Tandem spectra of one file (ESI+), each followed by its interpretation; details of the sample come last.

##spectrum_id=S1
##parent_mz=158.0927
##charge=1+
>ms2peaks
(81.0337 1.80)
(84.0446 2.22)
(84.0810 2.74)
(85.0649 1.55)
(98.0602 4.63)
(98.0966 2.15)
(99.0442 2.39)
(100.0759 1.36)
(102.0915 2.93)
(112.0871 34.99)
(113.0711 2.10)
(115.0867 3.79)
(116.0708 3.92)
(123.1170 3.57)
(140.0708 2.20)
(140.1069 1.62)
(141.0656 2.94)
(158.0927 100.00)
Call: C6H12N3O2+; most likely C6H11N3O2 as [M+H]+. No structure assigned. RT = 0.4 min.
Peak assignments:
81.0337 = C5H5O+
84.0446 = C4H6NO+
84.0810 = C5H10N+
85.0649 = C5H9O+
98.0602 = C5H8NO+
99.0442 = C5H7O2+
102.0915 = C5H12NO+
112.0871 = C5H10N3+
113.0711 = C5H9N2O+
115.0867 = C5H11N2O+
116.0708 = C5H10NO2+
141.0656 = C6H9N2O2+
158.0927 = C6H12N3O2+ (precursor)
Candidates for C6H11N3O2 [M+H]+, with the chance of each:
2-amino-5-(cyanoamino)pentanoic acid, N#CNCCCC(N)C(=O)O (0.39)
NC1=NCCCC(C(=O)O)N1 (0.10)
not listed (0.51)

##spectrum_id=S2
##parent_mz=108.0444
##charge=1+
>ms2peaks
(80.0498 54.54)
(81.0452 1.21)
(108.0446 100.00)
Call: Composition C6H6NO+; not identified further. May be an in-source fragment. RT = 2.3 min.
Peak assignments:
80.0498 = C5H6N+
108.0446 = C6H6NO+ (precursor)

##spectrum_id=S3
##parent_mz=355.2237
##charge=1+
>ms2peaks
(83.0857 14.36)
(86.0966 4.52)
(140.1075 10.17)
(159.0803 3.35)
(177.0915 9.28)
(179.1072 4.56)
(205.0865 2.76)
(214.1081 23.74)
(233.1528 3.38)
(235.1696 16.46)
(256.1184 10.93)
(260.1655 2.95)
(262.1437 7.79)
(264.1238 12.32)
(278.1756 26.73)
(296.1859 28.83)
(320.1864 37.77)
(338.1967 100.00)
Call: Composition C18H31N2O5+; not identified further. RT = 3.7 min.
Peak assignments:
83.0857 = C6H11+
86.0966 = C5H12N+
140.1075 = C8H14NO+
177.0915 = C11H13O2+
179.1072 = C11H15O2+
214.1081 = C10H16NO4+
235.1696 = C15H23O2+
256.1184 = C12H18NO5+
262.1437 = C15H20NO3+
278.1756 = C16H24NO3+
296.1859 = C16H26NO4+
320.1864 = C18H26NO4+
338.1967 = C18H28NO5+

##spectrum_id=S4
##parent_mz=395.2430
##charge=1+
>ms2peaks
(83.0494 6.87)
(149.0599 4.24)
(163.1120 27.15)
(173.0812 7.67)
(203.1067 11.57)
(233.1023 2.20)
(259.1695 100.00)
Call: C22H35O6+; most likely C22H34O6 as [M+H]+. No structure assigned. RT = 4.3 min.
Peak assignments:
83.0494 = C5H7O+
149.0599 = C9H9O2+
163.1120 = C11H15O+
173.0812 = C8H13O4+
203.1067 = C13H15O2+
259.1695 = C17H23O2+
Candidates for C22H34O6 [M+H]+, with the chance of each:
CC(C)(C)c1cc(C=CC(=O)OCC(CO)(CO)CO)cc(C(C)(C)C)c1O (in silico) (0.21)
not listed (0.79)

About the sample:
Sample origin: Homo sapiens
Acquired on: Q Exactive
Preparation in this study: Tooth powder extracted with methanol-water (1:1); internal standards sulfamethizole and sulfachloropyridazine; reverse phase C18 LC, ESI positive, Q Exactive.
Material: tooth powder
Extract: methanol-water (1:1)
Clinical group: no disease reported
Method: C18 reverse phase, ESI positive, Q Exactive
Dataset: phase2 1000 teeth
Keywords: Teeth, Stains
MassIVE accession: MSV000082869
